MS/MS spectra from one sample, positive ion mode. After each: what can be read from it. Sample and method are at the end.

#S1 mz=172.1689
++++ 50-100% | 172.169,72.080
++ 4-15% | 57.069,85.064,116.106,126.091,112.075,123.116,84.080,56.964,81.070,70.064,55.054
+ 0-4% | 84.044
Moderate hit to 1,2,2,6,6-Pentamethylpiperidin-4-ol, CN1C(C)(C)CC(O)CC1(C)C; C10H21NO as [M+H]+. The formula is firmer than the structure. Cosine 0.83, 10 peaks. It comes off at 185 s.
Annotated peaks: m/z 57.069 C4H9+ loss of C6H13NO; m/z 72.080 C4H10N+ loss of C6H12O; m/z 81.070 C6H9+ loss of C4H13NO; m/z 85.064 C5H9O+ loss of C5H13N; m/z 116.106 C6H14NO+ loss of C4H8; m/z 123.116 C9H15+ loss of CH7NO; m/z 172.169 C10H22NO+ precursor

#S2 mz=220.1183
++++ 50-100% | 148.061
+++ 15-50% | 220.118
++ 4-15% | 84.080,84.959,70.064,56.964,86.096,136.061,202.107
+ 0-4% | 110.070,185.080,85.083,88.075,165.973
Ion formula C10H14N5O+; adduct and structure open. Confidence 0.99. It comes off at 190 s.
Annotated peaks: m/z 70.064 C4H8N+ loss of C6H6N4O; m/z 84.080 C5H10N+ loss of C5H4N4O; m/z 136.061 C5H6N5+ loss of C5H8O; m/z 148.061 C6H6N5+ loss of C4H8O; m/z 202.107 C10H12N5+ loss of H2O; m/z 220.118 C10H14N5O+ precursor

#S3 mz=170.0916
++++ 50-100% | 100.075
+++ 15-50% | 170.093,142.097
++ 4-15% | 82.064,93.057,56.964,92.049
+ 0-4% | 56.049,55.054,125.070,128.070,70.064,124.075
Ion C7H12N3O2+, likely [M+H]+ of C7H11N3O2; structure open. Confidence 0.94. It comes off at 197 s.
Annotated peaks: m/z 82.064 C5H8N+ loss of C2H4N2O2; m/z 92.049 C6H6N+ loss of CH6N2O2; m/z 100.075 C5H10NO+ loss of C2H2N2O; m/z 142.097 C6H12N3O+ loss of CO; m/z 170.093 C7H12N3O2+ precursor
Possible structures for C7H11N3O2 [M+H]+ (probability): COC1CC2C(=O)N=C(N)N2C1 (46%); not listed (54%)

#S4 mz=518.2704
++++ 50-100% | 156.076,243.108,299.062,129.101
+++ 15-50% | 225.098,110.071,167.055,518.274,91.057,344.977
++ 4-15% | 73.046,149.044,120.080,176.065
Ion C24H36N7O6+, likely [M+H]+ of C24H35N7O6; structure open. Class: Polypeptides. Confidence 0.99. It comes off at 197 s.
Annotated peaks: m/z 110.071 C5H8N3+; m/z 120.080 C8H10N+; m/z 129.101 C6H13N2O+; m/z 156.076 C6H10N3O2+; m/z 176.065 C5H10N3O4+; m/z 225.098 C11H15NO4+•; m/z 243.108 C11H17NO5+•; m/z 299.062 C13H9N5O4+•; m/z 518.274 C24H36N7O6+ precursor
Possible structures for C24H35N7O6 [M+H]+ (probability): NCCCCC(NC(=O)C(N)Cc1ccccc1)C(=O)NC(CO)C(=O)NC(Cc1cnc[nH]1)C(=O)O (in silico) (17%); not listed (83%)

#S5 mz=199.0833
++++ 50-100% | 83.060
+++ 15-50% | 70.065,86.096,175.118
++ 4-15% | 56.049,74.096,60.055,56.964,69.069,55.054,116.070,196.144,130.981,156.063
Ion formula C10H12N2NaO+; adduct and structure open. This ion alone may not settle the call. Confidence 0.91. It comes off at 210 s.
Annotated peaks: m/z 55.054 C4H7+ loss of C6H5N2NaO; m/z 56.049 C3H6N+ loss of C7H6NNaO; m/z 69.069 C5H9+ loss of C5H3N2NaO; m/z 70.065 C4H8N+ loss of C6H4NNaO; m/z 83.060 C4H7N2+ loss of C6H5NaO

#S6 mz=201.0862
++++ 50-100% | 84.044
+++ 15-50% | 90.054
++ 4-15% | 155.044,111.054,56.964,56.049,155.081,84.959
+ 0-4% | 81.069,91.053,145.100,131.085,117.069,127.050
Ion formula C8H13N2O4+; adduct and structure open. Class: Carboxylic acids and derivatives. Confidence 1.00. It comes off at 215 s.
Annotated peaks: m/z 56.049 C3H6N+ loss of C5H7NO4; m/z 84.044 C4H6NO+ loss of C4H7NO3; m/z 90.054 C3H8NO2+ loss of C5H5NO2; m/z 111.054 C5H7N2O+ loss of C3H6O3; m/z 155.044 C6H7N2O3+ loss of C2H6O; m/z 155.081 C7H11N2O2+ loss of CH2O2
Possible structures (probability): r-glutamyl alanine, CC(NC(=O)C(N)CCC(=O)O)C(=O)O as [M+H-H2O]+ (24%); 2-[[(2S)-5-oxopyrrolidine-2-carbonyl]amino]propanoic acid, CC(NC(=O)C1CCC(=O)N1)C(=O)O as [M+H]+ (3%); not listed (73%)

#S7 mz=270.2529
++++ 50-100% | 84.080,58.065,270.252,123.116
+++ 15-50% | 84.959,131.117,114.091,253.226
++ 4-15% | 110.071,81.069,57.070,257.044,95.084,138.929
Ion C15H32N3O+, likely [M+H]+ of C15H31N3O; structure open. Confidence 0.96. It comes off at 220 s.
Annotated peaks: m/z 57.070 C4H9+; m/z 58.065 C3H8N+; m/z 81.069 C6H9+ loss of C9H23N3O; m/z 84.080 C5H10N+ loss of C10H22N2O; m/z 95.084 C7H11+ loss of C8H21N3O; m/z 110.071 C5H8N3+ loss of C10H24O; m/z 114.091 C6H12NO+ loss of C9H20N2; m/z 123.116 C9H15+ loss of C6H17N3O; m/z 131.117 C6H15N2O+ loss of C9H17N; m/z 253.226 C15H29N2O+ loss of NH3; m/z 270.252 C15H32N3O+ precursor
Possible structures for C15H31N3O [M+H]+ (probability): 6-amino-N-(2,2,6,6-tetramethylpiperidin-4-yl)hexanamide, CC1(C)CC(NC(=O)CCCCCN)CC(C)(C)N1 (28%); not listed (72%)

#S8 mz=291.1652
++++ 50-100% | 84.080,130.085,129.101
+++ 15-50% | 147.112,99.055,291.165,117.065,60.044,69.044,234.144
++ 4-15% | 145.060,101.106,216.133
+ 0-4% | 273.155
Ion formula C11H23N4O5+; adduct and structure open. Confidence 1.00. It comes off at 227 s.
Annotated peaks: m/z 60.044 C2H6NO+; m/z 69.044 C3H5N2+; m/z 84.080 C5H10N+; m/z 99.055 C4H7N2O+ loss of C7H16N2O4; m/z 101.106 C5H13N2+ loss of C6H10N2O5; m/z 117.065 C4H9N2O2+ loss of C7H14N2O3; m/z 129.101 C6H13N2O+ loss of C5H10N2O4; m/z 130.085 C6H12NO2+ loss of C5H11N3O3; m/z 145.060 C5H9N2O3+ loss of C6H14N2O2; m/z 147.112 C6H15N2O2+ loss of C5H8N2O3; m/z 216.133 C9H18N3O3+ loss of C2H5NO2; m/z 234.144 C9H20N3O4+ loss of C2H3NO; m/z 291.165 C11H23N4O5+ precursor

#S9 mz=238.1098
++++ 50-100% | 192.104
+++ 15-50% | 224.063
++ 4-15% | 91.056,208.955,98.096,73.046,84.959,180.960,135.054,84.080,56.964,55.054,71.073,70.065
Ion C9H20NO4S+, likely [M+H]+ of C9H19NO4S; structure open. Class: Carboxylic acids and derivatives. Confidence 0.96. It comes off at 237 s.
Annotated peaks: m/z 55.054 C4H7+ loss of C5H13NO4S; m/z 70.065 C4H8N+ loss of C5H12O4S; m/z 84.080 C5H10N+ loss of C4H10O4S; m/z 91.056 C4H11S+ loss of C5H9NO4; m/z 98.096 C6H12N+ loss of C3H8O4S; m/z 192.104 C8H18NO2S+ loss of CH2O2
Possible structures for C9H19NO4S [M+H]+ (probability): 2-(2-ethylsulfonylethylamino)-3-methylbutanoic acid, CCS(=O)(=O)CCNC(C(=O)O)C(C)C (18%); not listed (82%)

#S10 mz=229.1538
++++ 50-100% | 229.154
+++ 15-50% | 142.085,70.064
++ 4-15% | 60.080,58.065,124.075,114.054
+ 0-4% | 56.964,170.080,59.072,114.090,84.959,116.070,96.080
Ion formula C11H21N2O3+; adduct and structure open. Class: Carboxylic acids and derivatives. Confidence 0.99. It comes off at 240 s.
Annotated peaks: m/z 58.065 C3H8N+ loss of C8H13NO3; m/z 60.080 C3H10N+ loss of C8H11NO3; m/z 70.064 C4H8N+ loss of C7H13NO3; m/z 114.054 C5H8NO2+ loss of C6H13NO; m/z 124.075 C7H10NO+ loss of C4H11NO2; m/z 142.085 C7H12NO2+ loss of C4H9NO; m/z 170.080 C8H12NO3+ loss of C3H9N; m/z 229.154 C11H21N2O3+ precursor
Possible structures for C11H20N2O3 [M]+ (probability): Tmap, CC(C(=O)N1CCCC1C(=O)[O-])[N+](C)(C)C (30%); not listed (70%)

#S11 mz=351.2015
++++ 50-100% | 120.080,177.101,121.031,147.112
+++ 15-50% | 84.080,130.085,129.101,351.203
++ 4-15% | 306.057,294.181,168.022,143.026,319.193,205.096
Ion C17H27N4O4+, likely [M+H]+ of C17H26N4O4; structure open. Confidence 0.98. It comes off at 242 s.
Annotated peaks: m/z 84.080 C5H10N+; m/z 120.080 C8H10N+; m/z 129.101 C6H13N2O+; m/z 130.085 C6H12NO2+; m/z 147.112 C6H15N2O2+; m/z 177.101 C10H13N2O+ loss of C7H14N2O3; m/z 205.096 C11H13N2O2+ loss of C6H14N2O2; m/z 351.203 C17H27N4O4+ precursor
Possible structures for C17H26N4O4 [M+H]+ (probability): glycylphenylalanyllysine, NCCCCC(NC(=O)C(Cc1ccccc1)NC(=O)CN)C(=O)O (55%); not listed (45%)

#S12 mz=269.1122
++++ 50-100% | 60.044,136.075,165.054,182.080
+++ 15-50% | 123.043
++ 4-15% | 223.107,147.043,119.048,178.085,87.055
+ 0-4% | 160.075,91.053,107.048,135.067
[M+H]+ of Ser-Tyr (C12H16N2O5); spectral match. NC(CO)C(=O)NC(Cc1ccc(O)cc1)C(=O)O. Class: Organic acids and derivatives / Carboxylic acids and derivatives. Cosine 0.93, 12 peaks. It comes off at 251 s.
Annotated peaks: m/z 60.044 C2H6NO+; m/z 87.055 C3H7N2O+ loss of C9H10O4; m/z 119.048 C8H7O+ loss of C4H10N2O4; m/z 123.043 C7H7O2+ loss of C5H10N2O3; m/z 136.075 C8H10NO+ tyrosine immonium; m/z 147.043 C9H7O2+ loss of C3H10N2O3; m/z 160.075 C10H10NO+ loss of C2H7NO4; m/z 165.054 C9H9O3+ from *C(Cc1ccc(O)cc1)C(=O)O; m/z 178.085 C10H12NO2+ loss of C2H5NO3; m/z 182.080 C9H12NO3+ from *NC(Cc1ccc(O)cc1)C(=O)O; m/z 223.107 C11H15N2O3+ loss of CH2O2

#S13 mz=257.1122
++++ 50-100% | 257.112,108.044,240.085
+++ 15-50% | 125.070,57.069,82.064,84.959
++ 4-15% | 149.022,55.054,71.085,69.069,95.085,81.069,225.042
Ion C11H17N2O5+, likely [M+H]+ of C11H16N2O5; structure open. Confidence 0.76. It comes off at 256 s.
Annotated peaks: m/z 55.054 C4H7+; m/z 57.069 C4H9+; m/z 69.069 C5H9+ loss of C6H8N2O5; m/z 71.085 C5H11+ loss of C6H6N2O5; m/z 81.069 C6H9+ loss of C5H8N2O5; m/z 82.064 C5H8N+ loss of C6H9NO5; m/z 95.085 C7H11+ loss of C4H6N2O5; m/z 108.044 C6H6NO+ loss of C5H11NO4; m/z 125.070 C6H9N2O+ loss of C5H8O4; m/z 149.022 C8H5O3+ loss of C3H12N2O2; m/z 240.085 C11H14NO5+ loss of NH3; m/z 257.112 C11H17N2O5+ precursor
Possible structures for C11H16N2O5 [M+H]+ (probability): 1-(beta-Ribofuranosyl)-1,4-dihydronicotinamide, NC(=O)C1=CN(C2OC(CO)C(O)C2O)C=CC1 (49%); O=C(NC1OC(CO)C(O)C1O)C1=CN=CCC1 (4%); NC(=O)C1=CN(C2(O)COC(CO)C2O)C=CC1 (3%); not listed (44%)

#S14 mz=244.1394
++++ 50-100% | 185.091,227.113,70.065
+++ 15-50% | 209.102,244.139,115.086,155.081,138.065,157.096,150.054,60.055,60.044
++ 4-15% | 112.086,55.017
Ion formula C9H18N5O3+; adduct and structure open. Possibly formed in the source. Confidence 0.97. It comes off at 261 s.
Annotated peaks: m/z 55.017 C3H3O+ loss of C6H15N5O2; m/z 60.044 C2H6NO+ loss of C7H12N4O2; m/z 70.065 C4H8N+ loss of C5H10N4O3; m/z 112.086 C5H10N3+ loss of C4H8N2O3; m/z 115.086 C5H11N2O+ loss of C4H7N3O2; m/z 138.065 C6H8N3O+ loss of C3H10N2O2; m/z 155.081 C7H11N2O2+ loss of C2H7N3O; m/z 157.096 C7H13N2O2+ loss of C2H5N3O; m/z 185.091 C8H13N2O3+ loss of CH5N3; m/z 209.102 C9H13N4O2+ loss of H2O + NH3; m/z 227.113 C9H15N4O3+ loss of NH3; m/z 244.139 C9H18N5O3+ precursor

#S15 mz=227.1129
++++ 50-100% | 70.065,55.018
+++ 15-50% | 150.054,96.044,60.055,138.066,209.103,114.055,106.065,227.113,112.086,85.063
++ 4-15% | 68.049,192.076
Ion formula C9H15N4O3+; adduct and structure open. Possibly formed in the source. Confidence 0.99. It comes off at 261 s.
Annotated peaks: m/z 55.018 C3H3O+ loss of C6H12N4O2; m/z 68.049 C4H6N+ loss of C5H9N3O3; m/z 70.065 C4H8N+ loss of C5H7N3O3; m/z 96.044 C5H6NO+ loss of C4H9N3O2; m/z 106.065 C7H8N+ loss of C2H7N3O3; m/z 112.086 C5H10N3+ loss of C4H5NO3; m/z 114.055 C5H8NO2+ loss of C4H7N3O; m/z 138.066 C6H8N3O+ loss of C3H7NO2; m/z 150.054 C8H8NO2+ loss of CH7N3O; m/z 192.076 C9H10N3O2+ loss of H2O + NH3; m/z 227.113 C9H15N4O3+ precursor

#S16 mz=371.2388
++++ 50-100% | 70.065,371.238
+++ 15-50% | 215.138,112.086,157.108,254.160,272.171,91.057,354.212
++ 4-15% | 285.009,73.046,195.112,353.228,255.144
Ion C16H31N6O4+, likely [M+H]+ of C16H30N6O4; structure open. Class: Carboxylic acids and derivatives. Confidence 0.97. It comes off at 261 s.
Annotated peaks: m/z 70.065 C4H8N+; m/z 112.086 C5H10N3+; m/z 157.108 C6H13N4O+; m/z 195.112 C10H15N2O2+ loss of C6H16N4O2; m/z 215.138 C10H19N2O3+ loss of C6H12N4O; m/z 353.228 C16H29N6O3+ loss of H2O; m/z 354.212 C16H28N5O4+ loss of NH3; m/z 371.238 C16H31N6O4+ precursor
Possible structures for C16H30N6O4 [M+H]+ (probability): Arg-Pro-Val, CC(C)C(NC(=O)C1CCCN1C(=O)C(N)CCCN=C(N)N)C(=O)O (47%); not listed (53%)

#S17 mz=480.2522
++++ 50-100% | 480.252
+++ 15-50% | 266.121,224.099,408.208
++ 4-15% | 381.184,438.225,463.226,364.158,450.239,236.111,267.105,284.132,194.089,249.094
Ion C19H35N7NaO6+, likely [M+Na]+ of C19H35N7O6; structure open. Class: Polypeptides. Confidence 0.99. It comes off at 263 s.
Annotated peaks: m/z 224.099 C8H15N3NaO3+; m/z 249.094 C9H14N4NaO3+; m/z 266.121 C9H17N5NaO3+; m/z 284.132 C9H19N5NaO4+ loss of C10H16N2O2; m/z 364.158 C16H22N5O5+ loss of C3H13N2NaO; m/z 381.184 C16H25N6O5+ loss of C3H10NNaO; m/z 450.239 C18H33N7NaO5+ loss of CH2O; m/z 480.252 C19H35N7NaO6+ precursor
Possible structures for C19H35N7O6 [M+Na]+ (probability): CC(C)C(NC(=O)C1CCCN1C(=O)C(CCCNC(=N)N)NC(=O)C(N)CO)C(=O)O (in silico) (18%); not listed (82%)

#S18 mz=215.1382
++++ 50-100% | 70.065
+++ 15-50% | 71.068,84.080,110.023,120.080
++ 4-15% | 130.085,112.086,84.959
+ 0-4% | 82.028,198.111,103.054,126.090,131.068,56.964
Ion formula C10H19N2O3+; adduct and structure open. Class: Carboxylic acids and derivatives. Possibly formed in the source. Confidence 1.00. It comes off at 263 s.
Annotated peaks: m/z 70.065 C4H8N+ loss of C6H11NO3; m/z 84.080 C5H10N+ loss of C5H9NO3; m/z 110.023 C5H4NO2+ loss of C5H15NO; m/z 120.080 C8H10N+ loss of C2H9NO3; m/z 130.085 C6H12NO2+ loss of C4H7NO

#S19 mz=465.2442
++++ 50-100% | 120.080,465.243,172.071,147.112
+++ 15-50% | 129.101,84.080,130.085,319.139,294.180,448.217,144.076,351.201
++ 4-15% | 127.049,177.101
Ion C21H33N6O6+, likely [M+H]+ of C21H32N6O6; structure open. Class: Polypeptides. Confidence 0.99. It comes off at 264 s.
Annotated peaks: m/z 84.080 C5H10N+; m/z 120.080 C8H10N+; m/z 127.049 C5H7N2O2+; m/z 129.101 C6H13N2O+; m/z 130.085 C6H12NO2+; m/z 144.076 C5H10N3O2+; m/z 147.112 C6H15N2O2+; m/z 172.071 C6H10N3O3+; m/z 177.101 C10H13N2O+; m/z 448.217 C21H30N5O6+ loss of NH3; m/z 465.243 C21H33N6O6+ precursor
Possible structures for C21H32N6O6 [M+H]+ (probability): NCCCCC(NC(=O)C(Cc1ccccc1)NC(=O)CNC(=O)C(N)CC(N)=O)C(=O)O (in silico) (21%); not listed (79%)

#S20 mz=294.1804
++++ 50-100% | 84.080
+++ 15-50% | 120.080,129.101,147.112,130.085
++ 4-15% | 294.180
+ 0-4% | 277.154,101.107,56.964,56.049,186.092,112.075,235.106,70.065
Ion formula C15H24N3O3+; adduct and structure open. Class: Carboxylic acids and derivatives. Possibly formed in the source. Confidence 1.00. Possibly an in-source product of S19. It comes off at 264 s.
Annotated peaks: m/z 84.080 C5H10N+; m/z 120.080 C8H10N+ loss of C7H14N2O3; m/z 129.101 C6H13N2O+ loss of C9H11NO2; m/z 130.085 C6H12NO2+ loss of C9H12N2O; m/z 147.112 C6H15N2O2+ loss of C9H9NO; m/z 294.180 C15H24N3O3+ precursor

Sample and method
Organism: Homo sapiens
Mass spectrometer: Orbitrap Fusion Lumos
Sample metadata: material: plasma (NIST RM 8231 suite); extract: cold ethanol protein precipitation; method: C18 HSS T3, positive mode; group: suite 3 material B
Project: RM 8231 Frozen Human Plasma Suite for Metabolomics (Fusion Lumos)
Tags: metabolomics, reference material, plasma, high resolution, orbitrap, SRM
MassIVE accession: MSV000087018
